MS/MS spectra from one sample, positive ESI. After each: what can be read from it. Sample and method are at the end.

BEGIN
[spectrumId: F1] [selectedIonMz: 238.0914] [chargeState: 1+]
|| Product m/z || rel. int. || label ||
|| 87.044 || 999 || C4H7O2+ ||
|| 105.055 || 457 || C4H9O3+ ||
|| 142.050 || 51 ||  ||
|| 150.092 || 57 ||  ||
|| 161.045 || 162 || C6H9O5+ loss of C2H7NO2 ||
|| 171.029 || 49 || C7H7O5+ loss of CH9NO2 ||
|| 174.128 || 47 ||  ||
|| 178.086 || 74 ||  ||
|| 189.039 || 58 || C7H9O6+ loss of CH7NO ||
|| 192.139 || 58 ||  ||
|| 196.097 || 161 ||  ||
|| 207.050 || 206 || C7H11O7+ loss of CH5N ||
|| 220.097 || 75 ||  ||
|| 221.066 || 205 || C8H13O7+ loss of NH3 ||
END
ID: Ion C8H16NO7+, likely [M+NH4]+ of C8H12O7; structure open. Class: Carboxylic acids and derivatives. Elutes at 86 s.

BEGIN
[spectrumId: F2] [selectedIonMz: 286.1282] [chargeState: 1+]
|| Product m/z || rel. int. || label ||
|| 112.076 || 34 || C6H10NO+ ||
|| 122.027 || 58 ||  ||
|| 123.044 || 195 || C7H7O2+ ||
|| 139.087 || 19 ||  ||
|| 140.071 || 27 || C7H10NO2+ ||
|| 152.071 || 20 || C8H10NO2+ ||
|| 154.062 || 10 ||  ||
|| 165.055 || 114 || C9H9O3+ ||
|| 169.073 || 20 || C8H11NO3+• ||
|| 180.066 || 20 || C9H10NO3+ ||
|| 182.081 || 21 || C9H12NO3+ ||
|| 185.092 || 19 ||  ||
|| 208.096 || 42 || C11H14NO3+ loss of C2H6O3 ||
|| 212.092 || 11 || C10H14NO4+ loss of C3H6O2 ||
|| 220.098 || 22 || C12H14NO3+ loss of CH6O3 ||
|| 232.097 || 29 || C13H14NO3+ loss of 3 H2O ||
|| 236.092 || 70 || C12H14NO4+ loss of CH6O2 ||
|| 250.108 || 132 || C13H16NO4+ loss of 2 H2O ||
|| 253.095 || 22 || C12H15NO5+• ||
|| 254.102 || 48 || C12H16NO5+ loss of CH4O ||
|| 268.118 || 171 || C13H18NO5+ loss of H2O ||
|| 271.104 || 10 ||  ||
|| 286.128 || 999 || precursor ||
END
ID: Ion C13H20NO6+, likely [M+H]+ of C13H19NO6; structure open. Elutes at 36 s.

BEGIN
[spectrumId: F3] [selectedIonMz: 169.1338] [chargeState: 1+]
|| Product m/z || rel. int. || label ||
|| 93.034 || 48 ||  ||
|| 96.081 || 39 || C6H10N+ loss of C3H7NO ||
|| 107.086 || 36 || C8H11+ loss of CH6N2O ||
|| 111.044 || 227 ||  ||
|| 124.076 || 115 || C7H10NO+ loss of C2H7N ||
|| 124.112 || 55 || C8H14N+ loss of CH3NO ||
|| 125.060 || 90 ||  ||
|| 152.107 || 858 || C9H14NO+ loss of NH3 ||
|| 169.134 || 999 || precursor ||
END
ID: Ion C9H17N2O+, likely [M+H]+ of C9H16N2O; structure open. Elutes at 75 s.
Possible structures for C9H16N2O [M+H]+ (probability): 2,2,5,5-tetramethyl-2,5-dihydro-1H-pyrrole-3-carboxamide, CC1(C)C=C(C(N)=O)C(C)(C)N1, p=8%; 2,8-diazaspiro[5.5]undecan-3-one, O=C1CCC2(CCCNC2)CN1, p=5%; 8-amino-2-azaspiro[4.5]decan-3-one, NC1CCC2(CC1)CNC(=O)C2, p=5%; none of these, p=82%

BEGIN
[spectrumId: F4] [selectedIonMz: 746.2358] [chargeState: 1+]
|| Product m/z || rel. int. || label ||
|| 83.049 || 177 || C5H7O+ ||
|| 85.029 || 999 || C4H5O2+ ||
|| 97.065 || 56 || C6H9O+ ||
|| 111.044 || 140 || C6H7O2+ ||
|| 117.018 || 53 || C4H5O4+ ||
|| 127.039 || 386 || C6H7O3+ ||
|| 141.018 || 220 || C6H5O4+ ||
|| 143.070 || 47 || C7H11O3+ ||
|| 157.050 || 66 || C7H9O4+ ||
|| 171.065 || 273 || C8H11O4+ ||
|| 183.029 || 72 || C8H7O5+ ||
|| 201.039 || 403 || C8H9O6+ ||
|| 261.060 || 659 || C10H13O8+ ||
|| 311.076 || 49 || C14H15O8+ ||
END
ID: Composition C28H44NO22+; not identified further. Elutes at 67 s.

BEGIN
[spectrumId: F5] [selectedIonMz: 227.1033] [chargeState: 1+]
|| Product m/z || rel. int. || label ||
|| 84.045 || 518 || C4H6NO+ ||
|| 84.081 || 59 || C5H10N+ ||
|| 116.071 || 999 || C5H10NO2+ ||
|| 122.071 || 44 ||  ||
|| 181.097 || 192 || C9H13N2O2+ loss of CH2O2 ||
|| 209.092 || 160 || C10H13N2O3+ loss of H2O ||
|| 227.103 || 440 || precursor ||
END
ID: Tentative: PyroGlu-Pro (C10H14N2O4, [M+H]+), O=C1CCC(C(=O)N2CCCC2C(=O)O)N1, or a close isomer. Compound class: Carboxylic acids and derivatives. Elutes at 35 s.

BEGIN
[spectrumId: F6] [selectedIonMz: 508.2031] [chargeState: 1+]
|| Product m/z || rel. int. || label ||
|| 85.029 || 60 || C4H5O2+ ||
|| 120.081 || 999 ||  ||
|| 130.050 || 66 ||  ||
|| 132.066 || 48 ||  ||
|| 133.028 || 48 || C8H5O2+ ||
|| 148.060 || 669 ||  ||
|| 166.086 || 922 || C9H12NO2+ ||
END
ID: The ion is best explained as C21H34NO13+. Elutes at 33 s.

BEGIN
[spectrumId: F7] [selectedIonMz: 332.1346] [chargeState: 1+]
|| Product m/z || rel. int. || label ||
|| 81.070 || 46 || C6H9+ ||
|| 85.029 || 999 || C4H5O2+ ||
|| 97.029 || 302 || C5H5O2+ ||
|| 107.049 || 408 || C7H7O+ ||
|| 109.029 || 47 || C6H5O2+ ||
|| 124.075 || 46 ||  ||
|| 127.039 || 374 || C6H7O3+ ||
|| 135.044 || 292 || C8H7O2+ ||
|| 145.050 || 559 || C6H9O4+ ||
|| 152.071 || 193 || C8H10NO2+ ||
|| 153.055 || 622 || C8H9O3+ ||
|| 170.081 || 285 || C8H12NO3+ ||
|| 170.118 || 161 || C9H16NO2+ ||
|| 180.087 || 147 || C6H14NO5+ ||
|| 219.065 || 63 || C12H11O4+ ||
|| 332.137 || 142 || precursor ||
END
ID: Composition C14H22NO8+; not identified further. Class: Organooxygen compounds. Elutes at 46 s.

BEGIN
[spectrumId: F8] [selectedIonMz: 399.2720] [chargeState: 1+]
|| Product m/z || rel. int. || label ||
|| 86.097 || 65 || C5H12N+ ||
|| 130.087 || 73 || C6H12NO2+ ||
|| 156.113 || 71 || C7H14N3O+ ||
|| 172.108 || 105 || C7H14N3O2+ ||
|| 183.149 || 354 || C10H19N2O+ ||
|| 189.135 || 73 || C7H17N4O2+ ||
|| 211.145 || 65 || C11H19N2O2+ ||
|| 269.161 || 21 || C12H21N4O3+ ||
|| 285.191 || 68 || C13H25N4O3+ ||
|| 312.201 || 33 ||  ||
|| 381.261 || 33 || C18H33N6O3+ loss of H2O ||
|| 382.245 || 117 || C18H32N5O4+ loss of NH3 ||
|| 399.272 || 999 || precursor ||
END
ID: Ion C18H35N6O4+, likely [M+H]+ of C18H34N6O4; structure open. Elutes at 57 s.

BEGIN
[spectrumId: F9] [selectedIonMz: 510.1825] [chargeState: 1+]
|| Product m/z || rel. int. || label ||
|| 85.029 || 999 || C4H5O2+ ||
|| 91.039 || 51 ||  ||
|| 97.028 || 254 || C5H5O2+ ||
|| 109.028 || 98 || C6H5O2+ ||
|| 111.044 || 97 ||  ||
|| 125.060 || 132 || C7H9O2+ ||
|| 127.039 || 351 || C6H7O3+ ||
|| 145.050 || 633 || C6H9O4+ ||
|| 151.039 || 56 || C8H7O3+ ||
|| 163.060 || 109 || C6H11O5+ ||
|| 169.050 || 708 || C8H9O4+ ||
END
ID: Level 3: related to the [M+NH4]+ ion of Orcinol gentiobioside, Cc1cc(O)cc(OC2OC(COC3OC(CO)C(O)C(O)C3O)C(O)C(O)C2O)c1, with +CO2 (+43.9898 Da). Formula C20H28O14, [M+NH4]+. Treat the relationship as a lead only. Elutes at 56 s.

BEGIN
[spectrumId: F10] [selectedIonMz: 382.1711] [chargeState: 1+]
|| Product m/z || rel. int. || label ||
|| 90.055 || 444 || C3H8NO2+ ||
|| 116.034 || 71 || C4H6NO3+ ||
|| 184.097 || 155 || C9H14NO3+ ||
|| 202.107 || 270 || C9H16NO4+ ||
|| 220.118 || 999 || C9H18NO5+ ||
END
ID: Composition C15H28NO10+; not identified further. Class: Fatty Acyls. Elutes at 39 s.

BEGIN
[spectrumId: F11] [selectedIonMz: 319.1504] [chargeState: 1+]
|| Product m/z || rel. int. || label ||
|| 85.029 || 56 || C4H5O2+ ||
|| 85.040 || 110 || C3H5N2O+ ||
|| 139.087 || 178 || C7H11N2O+ ||
|| 157.097 || 999 || C7H13N2O2+ ||
END
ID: Ion formula probably C13H23N2O7+. Elutes at 34 s.

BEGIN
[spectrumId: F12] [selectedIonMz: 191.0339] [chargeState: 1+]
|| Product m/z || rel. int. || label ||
|| 79.055 || 74 ||  ||
|| 89.039 || 33 || C7H5+ ||
|| 91.054 || 134 || C7H7+ loss of C3O4 ||
|| 93.033 || 36 || C6H5O+ loss of C4H2O3 ||
|| 100.991 || 32 ||  ||
|| 105.963 || 40 ||  ||
|| 107.013 || 16 ||  ||
|| 107.049 || 58 || C7H7O+ loss of C3O3 ||
|| 111.044 || 51 ||  ||
|| 117.033 || 66 || C8H5O+ loss of C2H2O3 ||
|| 119.001 || 8 ||  ||
|| 128.986 || 11 ||  ||
|| 135.044 || 50 || C8H7O2+ loss of C2O2 ||
|| 135.998 || 7 ||  ||
|| 144.981 || 13 ||  ||
|| 145.028 || 14 || C9H5O2+ loss of CH2O2 ||
|| 146.997 || 32 ||  ||
|| 160.015 || 8 ||  ||
|| 162.991 || 30 ||  ||
|| 163.039 || 55 || C9H7O3+ loss of CO ||
|| 165.007 || 10 ||  ||
|| 167.978 || 7 ||  ||
|| 172.976 || 12 ||  ||
|| 173.072 || 27 ||  ||
|| 178.026 || 159 || C9H6O4+• ||
|| 191.034 || 999 || precursor ||
END
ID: Composition C10H7O4+; not identified further. Elutes at 68 s.

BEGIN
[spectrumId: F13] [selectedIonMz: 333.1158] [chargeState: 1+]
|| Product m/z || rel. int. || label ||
|| 153.066 || 101 ||  ||
|| 171.063 || 299 || C6H12NaO4+ ||
|| 171.077 || 115 ||  ||
|| 185.043 || 32 || C6H10NaO5+ ||
|| 202.144 || 160 ||  ||
|| 203.053 || 120 || C6H12NaO6+ ||
|| 287.110 || 480 || C11H20NaO7+ loss of CH2O2 ||
|| 333.115 || 999 || precursor ||
END
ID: Ion C12H22NaO9+, likely [M+Na]+ of C12H22O9; structure open. Elutes at 42 s.

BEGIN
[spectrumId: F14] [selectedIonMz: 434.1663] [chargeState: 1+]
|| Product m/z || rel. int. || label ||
|| 85.029 || 66 || C4H5O2+ ||
|| 236.092 || 72 || C12H14NO4+ ||
|| 254.102 || 154 || C12H16NO5+ ||
|| 272.113 || 999 || C12H18NO6+ ||
|| 434.166 || 101 || precursor ||
END
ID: Ion formula probably C18H28NO11+. Elutes at 32 s.

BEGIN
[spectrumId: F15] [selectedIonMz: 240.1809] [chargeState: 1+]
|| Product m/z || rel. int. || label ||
|| 89.060 || 473 || C4H9O2+ ||
|| 107.071 || 60 || C4H11O3+ ||
|| 107.960 || 54 ||  ||
|| 114.055 || 214 ||  ||
|| 133.086 || 313 ||  ||
|| 151.097 || 54 || C6H15O4+ loss of C4H11NO ||
|| 167.981 || 46 ||  ||
|| 177.113 || 73 || C8H17O4+ loss of C2H9NO ||
|| 194.118 || 47 ||  ||
|| 195.123 || 999 || C8H19O5+ loss of C2H7N ||
|| 222.076 || 44 ||  ||
END
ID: Composition C10H26NO5+; not identified further. Class: Organooxygen compounds. Elutes at 34 s.

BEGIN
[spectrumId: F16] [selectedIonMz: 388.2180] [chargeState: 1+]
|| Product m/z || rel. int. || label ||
|| 85.029 || 84 || C4H5O2+ ||
|| 89.060 || 272 || C4H9O2+ ||
|| 103.075 || 637 || C5H11O2+ ||
|| 133.086 || 150 || C6H13O3+ ||
|| 147.102 || 116 || C7H15O3+ ||
|| 191.034 || 253 || C10H7O4+ ||
|| 209.138 || 999 || C9H21O5+ ||
END
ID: Ion C15H34NO10+, likely [M+NH4]+ of C15H30O10; structure open. Class: Organooxygen compounds. Elutes at 75 s.
Possible structures for C15H30O10 [M+NH4]+ (probability): COCCOCCOCCOCCOC1OC(CO)C(O)C(O)C1O (in silico), p=22%; none of these, p=78%

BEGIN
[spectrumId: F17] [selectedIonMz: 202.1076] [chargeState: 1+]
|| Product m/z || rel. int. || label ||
|| 84.044 || 31 || C4H6NO+ ||
|| 86.096 || 33 || C5H12N+ ||
|| 88.039 || 207 || C3H6NO2+ ||
|| 90.055 || 23 || C3H8NO2+ ||
|| 93.070 || 32 || C7H9+ ||
|| 95.049 || 48 || C6H7O+ ||
|| 97.065 || 21 || C6H9O+ ||
|| 98.024 || 108 || C4H4NO2+ ||
|| 98.097 || 30 || C6H12N+ ||
|| 100.040 || 45 || C4H6NO2+ ||
|| 102.092 || 28 || C5H12NO+ ||
|| 110.060 || 22 || C6H8NO+ loss of C3H8O3 ||
|| 113.059 || 27 || C6H9O2+ loss of C3H7NO2 ||
|| 114.055 || 27 || C5H8NO2+ loss of C4H8O2 ||
|| 116.034 || 186 || C4H6NO3+ loss of C5H10O ||
|| 116.107 || 41 || C6H14NO+ loss of C3H2O3 ||
|| 122.060 || 47 || C7H8NO+ loss of C2H8O3 ||
|| 124.076 || 300 || C7H10NO+ loss of C2H6O3 ||
|| 138.091 || 50 || C8H12NO+ loss of CH2O2 + H2O ||
|| 139.076 || 23 || C8H11O2+ loss of CH5NO2 ||
|| 142.086 || 279 || C7H12NO2+ loss of C2H4O2 ||
|| 144.102 || 157 || C7H14NO2+ loss of C2H2O2 ||
|| 156.065 || 91 || C7H10NO3+ loss of C2H6O ||
|| 156.102 || 85 || C8H14NO2+ loss of CH2O2 ||
|| 156.138 || 305 ||  ||
|| 157.098 || 93 ||  ||
|| 160.097 || 87 || C7H14NO3+ loss of C2H2O ||
|| 166.086 || 47 || C9H12NO2+ loss of 2 H2O ||
|| 184.044 || 37 ||  ||
|| 184.060 || 30 ||  ||
|| 184.097 || 471 || C9H14NO3+ loss of H2O ||
|| 184.133 || 53 ||  ||
|| 202.107 || 999 || precursor ||
END
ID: Composition C9H16NO4+; not identified further. Elutes at 36 s.

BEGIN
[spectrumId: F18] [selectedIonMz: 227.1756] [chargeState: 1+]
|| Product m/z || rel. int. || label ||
|| 100.112 || 999 || C6H14N+ ||
|| 114.091 || 173 || C6H12NO+ ||
|| 209.080 || 85 ||  ||
|| 209.165 || 293 || C12H21N2O+ loss of H2O ||
|| 227.176 || 396 || precursor ||
END
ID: Composition C12H23N2O2+; not identified further. Elutes at 79 s.

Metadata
Organism or sample type: Cucumis melo
MS platform: Q Exactive
Run details: treatment: uninoculated control; material: leaf 1
Project: bacterized plants
Keywords: Bacterized plants
MassIVE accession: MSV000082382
